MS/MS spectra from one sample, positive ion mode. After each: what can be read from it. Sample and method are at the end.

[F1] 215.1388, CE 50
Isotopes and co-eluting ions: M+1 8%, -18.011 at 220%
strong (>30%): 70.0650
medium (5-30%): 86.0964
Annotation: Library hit: H-Pro-Val-OH; C10H18N2O3; [M+H]+; CC(C)C(NC(=O)C1CCCN1)C(=O)O. Elutes at 1.0 min.

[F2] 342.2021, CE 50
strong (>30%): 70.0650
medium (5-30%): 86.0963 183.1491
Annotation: Ion C16H28N3O5+, likely [M+H]+ of C16H27N3O5; structure open. Confidence 0.98. Elutes at 1.0 min.

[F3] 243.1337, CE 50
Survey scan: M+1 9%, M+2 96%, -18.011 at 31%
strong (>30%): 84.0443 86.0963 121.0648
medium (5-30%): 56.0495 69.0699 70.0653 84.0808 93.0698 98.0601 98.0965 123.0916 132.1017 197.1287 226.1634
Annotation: Ion formula C11H19N2O4+; adduct and structure open. Class: Carboxylic acids and derivatives. Confidence 1.00. Elutes at 1.0 min.

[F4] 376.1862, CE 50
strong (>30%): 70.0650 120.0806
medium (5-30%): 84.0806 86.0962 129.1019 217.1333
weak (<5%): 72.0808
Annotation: Ion C19H26N3O5+, likely [M+H]+ of C19H25N3O5; structure open. Confidence 0.98. Elutes at 1.0 min.

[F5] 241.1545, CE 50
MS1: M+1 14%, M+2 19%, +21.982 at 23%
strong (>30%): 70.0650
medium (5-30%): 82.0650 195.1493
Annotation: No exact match. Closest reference: Pro-ile, CCC(C)C(NC(=O)C1CCCN1)C(=O)O ([M+H]+ 229.1547), shifted by +12.0000 (+C). Formula C12H20N2O3, [M+H]+. The scaffold is a hypothesis. Elutes at 1.0 min.

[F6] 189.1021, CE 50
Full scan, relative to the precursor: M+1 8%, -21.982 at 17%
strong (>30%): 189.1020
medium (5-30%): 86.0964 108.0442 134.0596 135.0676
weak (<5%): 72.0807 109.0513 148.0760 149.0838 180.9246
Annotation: Ion formula C11H13N2O+; adduct and structure open. Confidence 0.95. Elutes at 1.0 min.

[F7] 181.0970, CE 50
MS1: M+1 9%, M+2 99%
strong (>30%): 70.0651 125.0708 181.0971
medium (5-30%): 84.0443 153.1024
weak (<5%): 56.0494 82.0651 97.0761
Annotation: Ion formula C9H13N2O2+; adduct and structure open. Confidence 0.99. Elutes at 1.0 min.

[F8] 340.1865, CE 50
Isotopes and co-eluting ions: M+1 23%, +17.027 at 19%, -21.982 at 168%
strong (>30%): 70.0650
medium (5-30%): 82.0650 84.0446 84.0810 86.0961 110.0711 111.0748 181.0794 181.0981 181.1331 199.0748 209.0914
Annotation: Ion formula C16H26N3O5+; adduct and structure open. Confidence 0.98. Elutes at 1.0 min.

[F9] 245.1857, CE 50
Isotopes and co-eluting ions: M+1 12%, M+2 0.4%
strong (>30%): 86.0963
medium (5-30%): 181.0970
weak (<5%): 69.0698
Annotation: Ion formula C12H25N2O3+; adduct and structure open. Possibly formed in the source. Confidence 1.00. Elutes at 1.0 min.

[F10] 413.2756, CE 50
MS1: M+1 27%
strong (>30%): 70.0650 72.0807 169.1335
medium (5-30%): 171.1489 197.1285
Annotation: Ion C20H37N4O5+, likely [M+H]+ of C20H36N4O5; structure open. Confidence 1.00. Elutes at 1.0 min.
Possible structures for C20H36N4O5 [M+H]+ (probability): CC(C)C(NC(=O)C(NC(=O)C(NC(=O)C1CCCN1)C(C)C)C(C)C)C(=O)O (in silico) (0.20); other (0.80)

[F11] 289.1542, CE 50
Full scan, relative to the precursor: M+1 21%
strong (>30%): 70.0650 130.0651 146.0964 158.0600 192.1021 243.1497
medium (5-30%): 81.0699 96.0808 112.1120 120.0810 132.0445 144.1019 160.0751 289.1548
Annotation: Ion C16H21N2O3+, likely [M+H]+ of C16H20N2O3; structure open. Confidence 0.93. Elutes at 1.0 min.

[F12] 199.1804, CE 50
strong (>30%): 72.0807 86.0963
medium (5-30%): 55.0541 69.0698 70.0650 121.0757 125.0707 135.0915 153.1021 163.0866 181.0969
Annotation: Ion formula C11H23N2O+; adduct and structure open. Class: Carboxylic acids and derivatives. Possibly formed in the source. Confidence 1.00. Elutes at 1.0 min.

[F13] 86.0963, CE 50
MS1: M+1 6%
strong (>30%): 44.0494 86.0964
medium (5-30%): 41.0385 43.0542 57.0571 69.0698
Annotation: Ion formula C5H12N+; adduct and structure open. Possibly formed in the source. Confidence 1.00. Elutes at 1.0 min.

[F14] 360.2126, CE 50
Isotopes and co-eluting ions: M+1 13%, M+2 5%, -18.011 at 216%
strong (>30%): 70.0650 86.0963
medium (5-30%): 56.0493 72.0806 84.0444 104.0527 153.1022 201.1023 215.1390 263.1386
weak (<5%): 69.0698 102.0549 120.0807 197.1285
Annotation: Ion C16H30N3O6+, likely [M+H]+ of C16H29N3O6; structure open. Confidence 0.93. Elutes at 1.0 min.

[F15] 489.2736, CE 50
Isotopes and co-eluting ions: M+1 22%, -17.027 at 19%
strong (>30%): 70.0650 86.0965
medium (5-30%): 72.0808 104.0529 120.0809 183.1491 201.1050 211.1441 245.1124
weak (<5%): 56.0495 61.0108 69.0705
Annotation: Precursor ion composition C22H41N4O6S+; no structure assigned. Elutes at 1.0 min.

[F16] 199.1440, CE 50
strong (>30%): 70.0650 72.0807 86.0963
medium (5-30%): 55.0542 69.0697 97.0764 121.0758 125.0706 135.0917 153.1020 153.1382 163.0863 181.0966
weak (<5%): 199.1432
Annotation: Ion formula C10H19N2O2+; adduct and structure open. Confidence 1.00. Elutes at 1.1 min.
Possible structures for C10H18N2O2 [M+H]+ (probability): 3,6-Diisopropylpiperazine-2,5-dione, CC(C)C1NC(=O)C(C(C)C)NC1=O (0.22); 3-propan-2-yl-6-propylpiperazine-2,5-dione, CCCC1NC(=O)C(C(C)C)NC1=O (0.14); other (0.64)

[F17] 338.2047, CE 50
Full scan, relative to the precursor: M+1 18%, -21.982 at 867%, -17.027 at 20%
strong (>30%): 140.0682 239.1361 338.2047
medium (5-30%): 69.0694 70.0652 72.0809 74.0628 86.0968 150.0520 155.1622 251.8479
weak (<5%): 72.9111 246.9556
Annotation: Ion C15H29N3NaO4+, likely [M+Na]+ of C15H29N3O4; structure open. Confidence 0.96. Elutes at 1.1 min.
Possible structures for C15H29N3O4 [M+Na]+ (probability): CC(C)C(N)C(=O)NC(C(=O)NC(C(=O)O)C(C)C)C(C)C (0.35); other (0.65)

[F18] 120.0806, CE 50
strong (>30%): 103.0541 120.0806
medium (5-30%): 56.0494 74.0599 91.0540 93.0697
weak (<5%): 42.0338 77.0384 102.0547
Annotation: Ion formula C8H10N+; adduct and structure open. Possibly formed in the source. Confidence 1.00. Elutes at 1.1 min.

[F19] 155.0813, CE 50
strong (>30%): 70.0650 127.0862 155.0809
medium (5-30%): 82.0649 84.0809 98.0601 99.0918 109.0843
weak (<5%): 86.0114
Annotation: Ion formula C7H11N2O2+; adduct and structure open. Class: Carboxylic acids and derivatives. Possibly formed in the source. Confidence 1.00. Elutes at 1.1 min.

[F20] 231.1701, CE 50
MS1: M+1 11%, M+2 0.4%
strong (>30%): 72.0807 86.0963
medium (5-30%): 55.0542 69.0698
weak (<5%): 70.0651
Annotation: ValylIsoleucine, C11H22N2O3, [M+H]+, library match (level 2). SMILES CCC(C)C(NC(=O)C(N)C(C)C)C(=O)O No standard was run, so an isomer is possible. Elutes at 1.1 min.

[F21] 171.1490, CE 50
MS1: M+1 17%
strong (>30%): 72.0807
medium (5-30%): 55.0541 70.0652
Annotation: Ion formula C9H19N2O+; adduct and structure open. Class: Carboxylic acids and derivatives. Confidence 1.00. Elutes at 1.1 min.

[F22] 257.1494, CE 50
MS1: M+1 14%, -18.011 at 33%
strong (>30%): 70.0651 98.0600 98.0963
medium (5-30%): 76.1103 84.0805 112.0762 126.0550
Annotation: Ion C12H21N2O4+, likely [M+H]+ of C12H20N2O4; structure open. Confidence 0.76. Elutes at 1.2 min.
Possible structures for C12H20N2O4 [M+H]+ (probability): CCC(C)C(NC(=O)CN1CCCC1=O)C(=O)O (0.10); CC(C)CC(NC(=O)C1CCCN1C=O)C(=O)O (in silico) (0.06); CCC(C)C(NC(=O)C1CCCN1C=O)C(=O)O (in silico) (0.05); CC(C)CC(NC(=O)CN1CCCC1=O)C(=O)O (0.03); other (0.76)

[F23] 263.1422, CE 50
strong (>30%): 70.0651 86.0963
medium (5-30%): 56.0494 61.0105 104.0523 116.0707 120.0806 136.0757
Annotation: Ion C11H23N2O3S+, likely [M+H]+ of C11H22N2O3S; structure open. Class: Carboxylic acids and derivatives. Confidence 0.99. Elutes at 1.2 min.
Possible structures for C11H22N2O3S [M+H]+ (probability): methionylisoleucine, CCC(C)C(NC(=O)C(N)CCSC)C(=O)O (0.42); other (0.58)

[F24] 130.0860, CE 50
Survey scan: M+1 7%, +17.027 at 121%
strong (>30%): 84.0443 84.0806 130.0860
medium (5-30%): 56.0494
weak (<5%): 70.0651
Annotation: Ion C6H12NO2+, likely [M+H]+ of C6H11NO2; structure open. Confidence 0.99. Elutes at 1.2 min.
Possible structures for C6H11NO2 [M+H]+ (probability): Pipecolic acid, O=C(O)C1CCCCN1 (0.35); other (0.65)

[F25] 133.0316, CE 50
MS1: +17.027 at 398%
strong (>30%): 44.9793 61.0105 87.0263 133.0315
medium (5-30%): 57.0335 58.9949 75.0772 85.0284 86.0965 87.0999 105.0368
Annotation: Ion formula C5H9O2S+; adduct and structure open. Confidence 1.00. Elutes at 1.2 min.

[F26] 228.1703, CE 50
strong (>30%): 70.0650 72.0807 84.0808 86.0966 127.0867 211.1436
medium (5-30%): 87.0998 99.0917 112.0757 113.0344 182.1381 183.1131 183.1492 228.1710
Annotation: Ion formula C11H22N3O2+; adduct and structure open. Confidence 0.99. Elutes at 1.2 min.
Possible structures for C11H21N3O2 [M+H]+ (probability): CC(C)CC1NC(=O)C(CCCN)NC1=O (in silico) (0.07); 3-(4-aminobutyl)-6-propan-2-ylpiperazine-2,5-dione, CC(C)C1NC(=O)C(CCCCN)NC1=O (in silico) (0.04); other (0.89)

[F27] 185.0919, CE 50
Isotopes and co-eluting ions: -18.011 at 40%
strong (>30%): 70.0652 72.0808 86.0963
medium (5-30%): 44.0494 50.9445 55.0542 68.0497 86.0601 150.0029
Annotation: Ion formula C8H13N2O3+; adduct and structure open. Confidence 1.00. Elutes at 1.3 min.

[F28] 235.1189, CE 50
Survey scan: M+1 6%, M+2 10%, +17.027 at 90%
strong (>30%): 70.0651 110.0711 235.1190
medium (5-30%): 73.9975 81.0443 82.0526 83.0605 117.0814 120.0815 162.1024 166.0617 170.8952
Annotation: [M+H]+ of Cyclo(his-pro) (C11H14N4O2); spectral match. O=C1NC(Cc2cnc[nH]2)C(=O)N2CCCC12. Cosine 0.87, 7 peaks. Elutes at 1.4 min.

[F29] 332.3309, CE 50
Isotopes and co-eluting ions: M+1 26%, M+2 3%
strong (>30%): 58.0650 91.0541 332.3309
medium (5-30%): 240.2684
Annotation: Ion formula C23H42N+; adduct and structure open. Class: Benzene and substituted derivatives. Confidence 1.00. Elutes at 1.4 min.

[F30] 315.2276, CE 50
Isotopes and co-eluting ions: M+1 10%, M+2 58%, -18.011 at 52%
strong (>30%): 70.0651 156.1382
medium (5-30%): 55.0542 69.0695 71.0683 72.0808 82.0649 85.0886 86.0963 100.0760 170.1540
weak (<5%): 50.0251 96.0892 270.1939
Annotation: Ion C16H31N2O4+, likely [M+H]+ of C16H30N2O4; structure open. Class: Carboxylic acids and derivatives. Confidence 0.96. Elutes at 1.4 min.

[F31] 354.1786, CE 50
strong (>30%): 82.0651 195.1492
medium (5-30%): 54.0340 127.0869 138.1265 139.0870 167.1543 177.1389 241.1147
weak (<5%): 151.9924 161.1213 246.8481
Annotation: Ion C15H29KN3O4+, likely [M+K]+ of C15H29N3O4; structure open. This ion alone may not settle the call. Confidence 0.92. Elutes at 1.4 min.

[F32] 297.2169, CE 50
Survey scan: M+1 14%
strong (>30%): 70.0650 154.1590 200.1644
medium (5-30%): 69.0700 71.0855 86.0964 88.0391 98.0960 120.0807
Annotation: Ion formula C16H29N2O3+; adduct and structure open. Confidence 0.97. Elutes at 1.5 min.

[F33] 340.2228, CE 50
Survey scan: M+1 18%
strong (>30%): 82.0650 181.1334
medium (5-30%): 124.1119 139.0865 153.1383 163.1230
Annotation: Tentative composition C17H30N3O4+. Confidence 0.73. Elutes at 1.5 min.

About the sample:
Source: Escherichia coli
Acquired on: Thermo Orbitrap Exploris 240
Sample metadata: dose: 4x MIC; strain: clinical isolate; material: culture supernatant; time: 2 h; timepoint: 2h; sample source: E coli bacteria medium supernatant
Study: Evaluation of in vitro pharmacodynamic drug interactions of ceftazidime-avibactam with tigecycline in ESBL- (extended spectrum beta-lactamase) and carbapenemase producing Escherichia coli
